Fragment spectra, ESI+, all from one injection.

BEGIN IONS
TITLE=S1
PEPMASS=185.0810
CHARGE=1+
153.055 100 C8H9O3+ loss of CH4O
185.081 38 C9H13O4+ (precursor)
125.060 36 C7H9O2+ loss of C2H4O2
126.092 27
154.063 27 C8H10O3+•
83.086 8 C6H11+
170.058 6
110.036 5
139.039 4
55.055 3
END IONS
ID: C9H13O4+; most likely C9H12O4 as [M+H]+. No structure assigned. Estimated probability 0.96. Retention time: 1.5 min.
Possible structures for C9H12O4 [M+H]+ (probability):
  2,4,5-trimethoxyphenol, COc1cc(OC)c(OC)cc1O, p=20%
  3,4,5-Trimethoxyphenol, COc1cc(O)cc(OC)c1OC, p=8%
  something else, p=72%

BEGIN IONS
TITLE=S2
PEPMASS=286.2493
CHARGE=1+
128.107 100 C7H14NO+
286.249 77 C15H32N3O2+ (precursor)
142.123 9 C8H16NO+
100.076 4
269.224 3
72.081 3
114.091 2
254.089 2
END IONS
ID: C15H32N3O2+; most likely C15H31N3O2 as [M+H]+. No structure assigned. Estimated probability 0.84. Retention time: 1.6 min.
Possible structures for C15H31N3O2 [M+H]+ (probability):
  CCCC(=O)NCCCCNCCCNC(=O)CCC (in silico), p=9%
  CC(C)C(=O)NCCCCNCCCNC(=O)C(C)C (in silico), p=6%
  something else, p=85%

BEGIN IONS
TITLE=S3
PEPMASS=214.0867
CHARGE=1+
168.081 100 C12H10N+ loss of CH2O2
154.066 48 C11H8N+ loss of C2H4O2
214.087 28 C13H12NO2+ (precursor)
196.076 11 C13H10NO+ loss of H2O
169.089 7
172.076 7 C11H10NO+ loss of C2H2O
170.096 6 C12H12N+ loss of CO2
164.043 3
130.065 2
167.073 2
END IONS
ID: C13H12NO2+; most likely C13H11NO2 as [M+H]+. No structure assigned. Estimated probability 0.92. Retention time: 1.6 min.
Possible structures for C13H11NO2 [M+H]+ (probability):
  5-(1H-indol-3-yl)penta-2,4-dienoic acid, O=C(O)C=CC=Cc1c[nH]c2ccccc12, p=7%
  2-(3H-pyrrolo[1,2-a]indol-3-yl)acetic acid, O=C(O)CC1C=Cn2c1cc1ccccc12, p=5%
  something else, p=88%

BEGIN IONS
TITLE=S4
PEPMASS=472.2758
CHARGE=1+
173.081 100 C8H13O4+
97.029 82 C5H5O2+
155.070 79 C8H11O3+
111.044 45 C6H7O2+
205.108 36 C9H17O5+
141.055 26 C7H9O3+
187.097 20 C9H15O4+
71.050 16 C4H7O+
113.060 15 C6H9O2+
99.044 11 C5H7O2+
END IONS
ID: The ion is C20H42NO11+. Likely class: Organooxygen compounds. Estimated probability 0.96. Retention time: 1.7 min.

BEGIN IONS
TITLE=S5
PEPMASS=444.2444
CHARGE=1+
173.081 100 C8H13O4+
155.071 81 C8H11O3+
97.029 69 C5H5O2+
111.044 34 C6H7O2+
205.107 29 C9H17O5+
141.055 25 C7H9O3+
99.044 18 C5H7O2+
81.034 17 C5H5O+
113.060 13 C6H9O2+
71.049 11 C4H7O+
END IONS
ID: C18H38NO11+; most likely C18H34O11 as [M+NH4]+. No structure assigned. Likely class: Organooxygen compounds. Estimated probability 0.93. Retention time: 1.7 min.
Possible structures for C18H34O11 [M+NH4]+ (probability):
  COCC1OC(OC2C(COC)OC(O)C(OC)C2OC)C(OC)C(OC)C1O, p=27%
  COCC1OC(OC2C(CO)OC(O)C(OC)C2OC)C(OC)C(OC)C1OC, p=6%
  something else, p=67%

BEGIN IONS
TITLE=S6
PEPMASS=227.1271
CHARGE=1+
227.126 100 C12H19O4+ (precursor)
85.065 21 C5H9O+
191.107 14 C12H15O2+ loss of 2 H2O
209.117 11 C12H17O3+ loss of H2O
131.086 9 C10H11+ loss of C2H8O4
149.096 8 C10H13O+ loss of C2H6O3
167.107 7 C10H15O2+ loss of C2H4O2
163.112 5 C11H15O+ loss of CH2O2 + H2O
145.101 4 C11H13+ loss of CH6O4
125.060 4 C7H9O2+
END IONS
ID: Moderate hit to 12-hydroxyjasmonic acid, O=C(O)CC1CCC(=O)C1CC=CCCO; C12H18O4 as [M+H]+. The formula is firmer than the structure. Class: Lipids and lipid-like molecules > Fatty Acyls. Retention time: 1.8 min.

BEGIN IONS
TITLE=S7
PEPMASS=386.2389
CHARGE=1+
103.039 100 C4H7O3+
133.086 69 C6H13O3+
341.181 57 C14H29O9+ loss of C2H7N
89.060 53 C4H9O2+
87.044 30 C4H7O2+
147.065 22 C6H11O4+
386.235 18 C16H36NO9+ (precursor)
177.112 14 C8H17O4+
131.070 13 C6H11O3+
235.118 12
END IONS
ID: C16H36NO9+; most likely C16H32O9 as [M+NH4]+. No structure assigned. Estimated probability 0.96. Retention time: 2.1 min.
Possible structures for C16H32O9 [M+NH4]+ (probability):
  CCOC(=O)COCCOCCOCCOCCOCCOCCO, p=14%
  something else, p=86%

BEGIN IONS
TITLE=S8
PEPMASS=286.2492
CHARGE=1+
286.249 100 C15H32N3O2+ (precursor)
114.092 62 C6H12NO+
142.123 61 C8H16NO+
128.107 18 C7H14NO+
241.038 6
269.223 6 C15H29N2O2+ loss of NH3
70.065 5 C4H8N+
140.070 5 C7H10NO2+
107.049 4 C7H7O+
72.081 3 C4H10N+
END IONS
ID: The ion is C15H32N3O2+. Estimated probability 0.96. Retention time: 2.1 min.

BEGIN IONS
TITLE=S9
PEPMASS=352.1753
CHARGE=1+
121.065 100 C8H9O+
95.049 28 C6H7O+
81.034 25 C5H5O+
123.044 18 C7H7O2+
138.091 13 C8H12NO+
260.129 12 C15H18NO3+ loss of C3H8O3
164.071 12 C9H10NO2+
107.049 10 C7H7O+
334.166 10 C18H24NO5+ loss of H2O
352.177 9 C18H26NO6+ (precursor)
END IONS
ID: C18H26NO6+; most likely C18H25NO6 as [M+H]+. No structure assigned. Likely class: Phenols. Estimated probability 0.92. Retention time: 2.2 min.
Possible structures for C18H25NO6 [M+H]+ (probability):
  CC(O)C(O)C(O)C(O)C=CC=CC(=O)NCCc1ccc(O)cc1 (in silico), p=21%
  something else, p=79%

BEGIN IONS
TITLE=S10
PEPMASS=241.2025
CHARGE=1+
241.203 100 C12H25N4O+ (precursor)
156.113 42 C7H14N3O+ loss of C5H11N
114.092 40 C6H12NO+
173.140 19 C7H17N4O+ loss of C5H8
113.108 18 C6H13N2+
131.118 16 C6H15N2O+
99.044 12
69.070 11 C5H9+
223.132 8
115.087 7 C5H11N2O+
END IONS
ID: C12H25N4O+; most likely C12H24N4O as [M+H]+. No structure assigned. Likely class: Carboxylic acids and derivatives. Estimated probability 0.98. Retention time: 2.2 min.
Possible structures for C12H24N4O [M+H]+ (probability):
  CC(=O)NCCCCNC(N)=NCC=C(C)C, p=44%
  CC(=O)NCCCCN(CC=C(C)C)C(=N)N, p=15%
  something else, p=41%

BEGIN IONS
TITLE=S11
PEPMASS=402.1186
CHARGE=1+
402.119 100 C20H20NO8+ (precursor)
281.069 82 C16H11NO4+•
313.095 82 C17H15NO5+•
286.072 31 C15H12NO5+
312.087 18 C17H14NO5+ loss of C3H6O3
253.074 17 C15H11NO3+•
87.044 14 C4H7O2+
103.039 8 C4H7O3+
257.068 8
298.072 7 C16H12NO5+
END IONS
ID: Ion formula probably C20H20NO8+. Estimated probability 0.84. Retention time: 2.2 min.

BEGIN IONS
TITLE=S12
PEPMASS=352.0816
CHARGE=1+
352.082 100 C19H14NO6+ (precursor)
324.087 12 C18H14NO5+ loss of CO
309.064 10 C17H11NO5+•
265.074 4 C16H11NO3+•
337.058 4 C18H11NO6+•
281.070 2
334.072 2
306.077 1 C18H12NO4+ loss of CH2O2
286.071 1 C15H12NO5+ loss of C4H2O
257.068 1
END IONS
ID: C19H14NO6+; most likely C19H13NO6 as [M+H]+. No structure assigned. Estimated probability 0.75. Retention time: 2.3 min.

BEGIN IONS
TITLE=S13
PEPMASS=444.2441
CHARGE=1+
103.039 100 C4H7O3+
155.070 30 C8H11O3+
111.044 22 C6H7O2+
173.081 21 C8H13O4+
444.245 17 C18H38NO11+ (precursor)
353.181 16 C15H29O9+ loss of C3H9NO2
87.044 16 C4H7O2+
103.076 15 C5H11O2+
131.071 14 C6H11O3+
147.065 14 C6H11O4+
END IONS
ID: C18H38NO11+; most likely C18H34O11 as [M+NH4]+. No structure assigned. Likely class: Carboxylic acids and derivatives. Estimated probability 0.90. Retention time: 2.4 min.
Possible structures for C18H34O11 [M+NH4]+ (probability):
  CCOC(=O)COCCOCCOCCOCCOCCOCCOCC(=O)O (in silico), p=12%
  COC(=O)COCCOCCOCCOCCOCCOCCOCC(=O)OC, p=5%
  COC(=O)CCOCCOCCOCCOCCOCCOCCOCC(=O)O, p=5%
  something else, p=78%

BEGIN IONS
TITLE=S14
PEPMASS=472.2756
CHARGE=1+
89.060 100 C4H9O2+
155.070 59 C8H11O3+
111.044 50 C6H7O2+
99.044 45 C5H7O2+
133.086 44 C6H13O3+
87.044 38 C4H7O2+
455.248 33 C20H39O11+ loss of NH3
173.081 23 C8H13O4+
69.034 18 C4H5O+
187.097 15 C9H15O4+
END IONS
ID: C20H42NO11+; most likely C20H38O11 as [M+NH4]+. No structure assigned. Estimated probability 0.94. Retention time: 2.4 min.
Possible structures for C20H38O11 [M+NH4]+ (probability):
  OCCOCCOCCOCCOC1COC2C(OCCOCCOCCO)COC12 (in silico), p=12%
  OCCOCCOCCOCCOC=COC=COCCOCCOCCOCCO (in silico), p=3%
  something else, p=85%

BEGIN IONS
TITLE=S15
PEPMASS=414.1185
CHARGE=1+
382.093 100 C20H16NO7+ loss of CH4O
257.069 42 C14H11NO4+•
339.074 27 C18H13NO6+•
225.079 26 C14H11NO2+•
414.117 16 C21H20NO8+ (precursor)
354.098 9 C19H16NO6+ loss of C2H4O2
253.074 6
228.066 6 C13H10NO3+
311.079 4
286.071 3
END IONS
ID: Ion formula probably C21H20NO8+. Estimated probability 0.51. Retention time: 2.4 min.

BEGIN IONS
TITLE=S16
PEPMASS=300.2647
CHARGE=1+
300.265 100 C16H34N3O2+ (precursor)
142.123 74 C8H16NO+
128.107 63 C7H14NO+
156.138 6 C9H18NO+
283.239 3 C16H31N2O2+ loss of NH3
100.076 3 C5H10NO+
282.254 3
85.065 2
72.081 2
114.092 2
END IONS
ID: The ion is C16H34N3O2+. Estimated probability 0.92. Retention time: 2.4 min.

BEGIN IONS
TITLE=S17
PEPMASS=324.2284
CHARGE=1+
324.229 100 C17H30N3O3+ (precursor)
114.091 18 C6H12NO+
211.144 11 C11H19N2O2+
193.134 8 C11H17N2O+
72.081 7 C4H10N+
181.097 5 C9H13N2O2+
181.049 4
306.218 4 C17H28N3O2+ loss of H2O
176.093 3
127.111 3 C8H15O+
END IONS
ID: Ion formula probably C17H30N3O3+. Estimated probability 0.70. Retention time: 2.4 min.

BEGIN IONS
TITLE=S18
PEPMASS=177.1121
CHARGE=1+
89.060 100 C4H9O2+ loss of C4H8O2
101.042 41
131.086 9
127.058 5
177.113 5 C8H17O4+ (precursor)
159.117 5
133.086 5 C6H13O3+ loss of C2H4O
149.096 4
121.065 4
149.060 3
END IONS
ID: The ion is C8H17O4+. Estimated probability 1.00. Retention time: 2.4 min.

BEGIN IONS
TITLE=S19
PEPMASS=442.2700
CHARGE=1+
206.118 100 C12H16NO2+
442.270 64 C25H36N3O4+ (precursor)
107.049 14 C7H7O+
220.133 8 C13H18NO2+
149.060 7 C9H9O2+
72.081 5 C4H10N+
425.243 2
100.076 2
277.191 2
END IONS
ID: C25H36N3O4+; most likely C25H35N3O4 as [M+H]+. No structure assigned. Likely class: Phenols. Estimated probability 0.95. Retention time: 2.6 min.
Possible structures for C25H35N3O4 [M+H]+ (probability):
  NCCCCN(CCCNC(=O)CCc1ccc(O)cc1)C(=O)CCc1ccc(O)cc1 (in silico), p=17%
  O=C(CCc1ccc(O)cc1)NCCCCNCCCNC(=O)CCc1ccc(O)cc1 (in silico), p=3%
  something else, p=80%

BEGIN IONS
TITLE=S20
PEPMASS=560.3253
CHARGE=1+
89.060 100 C4H9O2+
133.086 61 C6H13O3+
87.044 39 C4H7O2+
99.044 28 C5H7O2+
155.070 24 C8H11O3+
111.044 22 C6H7O2+
177.112 14 C8H17O4+
69.034 11 C4H5O+
125.060 10 C7H9O2+
543.302 10 C24H47O13+ loss of NH3
END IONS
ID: The ion is C24H50NO13+. Estimated probability 0.99. Retention time: 2.6 min.

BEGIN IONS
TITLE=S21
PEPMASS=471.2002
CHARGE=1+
161.060 100 C10H9O2+
425.196 43 C25H29O6+ loss of CH2O2
95.013 23 C5H3O2+
471.202 17 C26H31O8+ (precursor)
95.049 11 C6H7O+
187.075 10 C12H11O2+
367.190 10 C23H27O4+
213.091 10 C14H13O2+
133.065 10 C9H9O+
105.070 10 C8H9+
END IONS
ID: C26H30O8, seen as [M+H]+. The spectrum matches Limonin, CC1(C)OC2CC(=O)OCC23C1CC(=O)C1(C)C3CCC2(C)C(c3ccoc3)OC(=O)C3OC321 (MSI level 2). Compound class: Lipids and lipid-like molecules > Prenol lipids. Retention time: 2.7 min.

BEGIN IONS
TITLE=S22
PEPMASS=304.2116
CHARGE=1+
85.029 100 C4H5O2+
304.212 61 C15H30NO5+ (precursor)
145.050 11 C6H9O4+
60.081 11 C3H10N+
125.096 8 C8H13O+
103.039 5 C4H7O3+
227.128 4 C12H19O4+ loss of C3H11NO
245.138 4 C12H21O5+ loss of C3H9N
97.101 4 C7H13+
144.102 3
END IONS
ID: Fragments are those of a acylcarnitine. Mass fits CAR 8:0;O, C15H29NO5, as [M+H]+. Retention time: 2.7 min.

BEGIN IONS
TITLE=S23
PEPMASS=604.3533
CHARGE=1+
89.060 100 C4H9O2+
133.086 56 C6H13O3+
87.044 32 C4H7O2+
99.044 32 C5H7O2+
155.070 18 C8H11O3+
111.044 17 C6H7O2+
177.112 12 C8H17O4+
83.049 8 C5H7O+
69.034 8 C4H5O+
125.060 7 C7H9O2+
END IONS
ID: C26H54NO14+; most likely C26H50O14 as [M+NH4]+. No structure assigned. Estimated probability 0.96. Retention time: 2.7 min.

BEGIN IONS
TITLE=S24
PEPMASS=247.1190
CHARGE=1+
187.087 100 C11H11N2O+ loss of CH4N2O
230.093 27 C12H12N3O2+ loss of NH3
204.113 14 C11H14N3O+ loss of HNCO
159.092 6 C10H11N2+ loss of C2H4N2O2
END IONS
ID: C12H15N4O2+; most likely C12H14N4O2 as [M+H]+. No structure assigned. Estimated probability 0.99. Retention time: 2.7 min.

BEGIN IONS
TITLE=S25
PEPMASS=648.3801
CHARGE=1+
89.060 100 C4H9O2+
133.086 58 C6H13O3+
87.044 35 C4H7O2+
99.044 32 C5H7O2+
155.070 27 C8H11O3+
111.044 19 C6H7O2+
177.112 15 C8H17O4+
173.081 14 C8H13O4+
69.034 12 C4H5O+
125.060 9 C7H9O2+
END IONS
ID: C28H58NO15+; most likely C28H54O15 as [M+NH4]+. No structure assigned. Estimated probability 0.96. Retention time: 2.8 min.
Possible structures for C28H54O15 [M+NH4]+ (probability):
  OCCOCCOCCOCCOCCOCCOC1COC2C(OCCOCCOCCOCCOCCO)COC12 (in silico), p=14%
  something else, p=86%

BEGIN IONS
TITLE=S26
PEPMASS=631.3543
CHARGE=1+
89.060 100 C4H9O2+
133.086 49 C6H13O3+
87.044 35 C4H7O2+
99.044 31 C5H7O2+
111.044 18 C6H7O2+
155.070 15 C8H11O3+
69.034 14 C4H5O+
177.112 10 C8H17O4+
83.049 8 C5H7O+
125.060 7 C7H9O2+
END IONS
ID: The ion is C28H55O15+. Estimated probability 0.93. Retention time: 2.8 min.

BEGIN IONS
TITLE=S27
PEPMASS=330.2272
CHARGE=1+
85.029 100 C4H5O2+
330.228 74 C17H32NO5+ (precursor)
284.127 16
60.081 14 C3H10N+
253.144 14 C14H21O4+ loss of C3H11NO
302.137 14
133.101 12 C10H13+
151.112 11 C10H15O+
109.101 9 C8H13+
67.055 8 C5H7+
END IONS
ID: Level 3: CAR 10:1;O | C17H31NO5 | [M+H]+. Retention time: 2.8 min.

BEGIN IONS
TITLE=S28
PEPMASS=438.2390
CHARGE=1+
204.102 100 C12H14NO2+
438.240 97 C25H32N3O4+ (precursor)
147.044 65 C9H7O2+
292.202 27 C16H26N3O2+
218.118 9
275.175 7 C16H23N2O2+
72.081 5 C4H10N+
421.213 4 C25H29N2O4+ loss of NH3
221.129 2 C12H17N2O2+
420.230 2
END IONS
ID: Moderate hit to Dicoumaroyl Spermidine, O=C(C=Cc1ccc(O)cc1)NCCCCNCCCNC(=O)C=Cc1ccc(O)cc1; C25H31N3O4 as [M+H]+. The formula is firmer than the structure. Class: Benzenoids / Benzene and substituted derivatives. Retention time: 2.8 min.

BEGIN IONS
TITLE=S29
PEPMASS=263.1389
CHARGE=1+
263.139 100 C14H19N2O3+ (precursor)
227.118 34 C14H15N2O+ loss of 2 H2O
245.129 28 C14H17N2O2+ loss of H2O
173.107 26 C11H13N2+ loss of C3H6O3
185.108 21 C12H13N2+ loss of C2H6O3
199.124 15 C13H15N2+ loss of CH2O2 + H2O
87.044 7 C4H7O2+
99.044 6 C5H7O2+
105.034 6 C7H5O+
89.060 5
END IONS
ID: The ion is C14H19N2O3+. Estimated probability 1.00. Retention time: 2.8 min.

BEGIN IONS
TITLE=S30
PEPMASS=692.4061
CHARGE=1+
89.060 100 C4H9O2+
133.086 58 C6H13O3+
87.044 34 C4H7O2+
99.044 25 C5H7O2+
155.070 18 C8H11O3+
111.044 15 C6H7O2+
177.112 13 C8H17O4+
69.034 12 C4H5O+
173.081 7 C8H13O4+
125.060 6 C7H9O2+
END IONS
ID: C30H62NO16+; most likely C30H58O16 as [M+NH4]+. No structure assigned. Estimated probability 0.98. Retention time: 2.8 min.

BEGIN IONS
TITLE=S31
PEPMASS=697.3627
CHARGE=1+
89.060 100 C4H9O2+
133.086 54 C6H13O3+
697.361 23 C30H58NaO16+ (precursor)
177.112 16 C8H17O4+
87.044 13 C4H7O2+
134.089 12
90.063 12
131.070 4
178.116 4
END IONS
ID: C30H58NaO16+; most likely C30H58O16 as [M+Na]+. No structure assigned. Another ion of the same compound would help confirm this. Estimated probability 0.91. Retention time: 2.8 min.

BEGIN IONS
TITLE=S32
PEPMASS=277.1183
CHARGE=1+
277.118 100 C14H17N2O4+ (precursor)
173.107 36 C11H13N2+
231.113 27 C13H15N2O2+ loss of CH2O2
213.102 22 C13H13N2O+ loss of CH2O2 + H2O
185.107 17 C12H13N2+ loss of C2H4O4
201.102 13 C12H13N2O+ loss of C2H4O3
215.118 7 C13H15N2O+ loss of CH2O3
197.107 7 C13H13N2+ loss of CH4O4
259.108 6 C14H15N2O3+ loss of H2O
172.100 4 C11H12N2+•
END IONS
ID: C14H17N2O4+; most likely C14H16N2O4 as [M+H]+. No structure assigned. Estimated probability 0.87. Retention time: 2.9 min.

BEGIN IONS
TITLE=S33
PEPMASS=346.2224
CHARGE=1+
346.223 100 C17H32NO6+ (precursor)
85.029 83 C4H5O2+
203.128 60 C10H19O4+
139.112 30 C9H15O+
60.081 20 C3H10N+
287.149 18 C14H23O6+ loss of C3H9N
121.101 14 C9H13+
144.102 7 C7H14NO2+
185.117 6 C10H17O3+
241.144 5 C13H21O4+
END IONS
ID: Fragments are those of a acylcarnitine. Mass fits CAR 10:1;O2, C17H31NO6, as [M+H]+. The places of the oxygens and of any double bond are not determined. Retention time: 2.9 min.

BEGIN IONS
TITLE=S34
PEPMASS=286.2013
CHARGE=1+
85.029 100 C4H5O2+
286.201 43 C15H28NO4+ (precursor)
227.128 12 C12H19O4+ loss of C3H9N
60.081 11 C3H10N+
97.101 5 C7H13+
144.102 3
125.096 2
END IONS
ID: The ion is C15H28NO4+. Likely class: Fatty Acyls. Estimated probability 1.00. Retention time: 3.1 min.

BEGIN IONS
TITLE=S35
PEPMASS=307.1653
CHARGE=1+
289.155 100 C16H21N2O3+ loss of H2O
272.128 85 C16H18NO3+ loss of H2O + NH3
150.055 76 C8H8NO2+
290.139 48 C16H20NO4+ loss of NH3
122.060 45 C7H8NO+
138.091 43 C8H12NO+
244.134 38 C15H18NO2+ loss of CH5NO2
230.118 31 C14H16NO2+ loss of C2H7NO2
164.071 28 C9H10NO2+
140.107 22 C8H14NO+
END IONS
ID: The ion is C16H23N2O4+. Estimated probability 0.98. Retention time: 3.1 min.

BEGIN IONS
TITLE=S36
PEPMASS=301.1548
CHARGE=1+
148.076 100 C9H10NO+
273.160 15 C16H21N2O2+ loss of CO
301.155 14 C17H21N2O3+ (precursor)
124.076 10 C7H10NO+
255.113 7 C15H15N2O2+ loss of C2H6O
259.144 6 C15H19N2O2+ loss of C2H2O
135.068 5
149.084 5
136.076 4
231.150 4
END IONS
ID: The ion is C17H21N2O3+. Estimated probability 1.00. Retention time: 3.2 min.

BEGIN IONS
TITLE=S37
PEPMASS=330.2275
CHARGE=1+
109.101 100 C8H13+
330.228 87 C17H32NO5+ (precursor)
127.112 49 C8H15O+
85.029 24 C4H5O2+
67.055 19 C5H7+
60.081 15 C3H10N+
271.154 9 C14H23O5+ loss of C3H9N
145.050 5 C6H9O4+
144.102 4 C7H14NO2+
187.133 2
END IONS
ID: C17H32NO5+; most likely C17H31NO5 as [M+H]+. No structure assigned. Estimated probability 0.90. Retention time: 3.2 min.

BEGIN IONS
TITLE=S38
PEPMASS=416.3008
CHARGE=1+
416.304 100 C22H42NO6+ (precursor)
85.029 38 C4H5O2+
60.081 17 C3H10N+
149.133 14 C11H17+
143.107 10 C8H15O2+
109.101 10 C8H13+
123.117 9 C9H15+
95.086 8 C7H11+
71.050 8 C4H7O+
81.070 7 C6H9+
END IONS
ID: Level 3: CAR 15:1;O2 | C22H41NO6 | [M+H]+. Retention time: 3.2 min.

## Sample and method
Species: Homo sapiens
Acquired on: Q Exactive
Material: feces swab
Treatment: bacteriophage therapy with antibiotics
Clinical group: Staphylococcus aureus device infection
Method: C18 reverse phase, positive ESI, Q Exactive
Time: day 3
Extract: ethanol-water (9:1)
Dataset: Bacteriophage
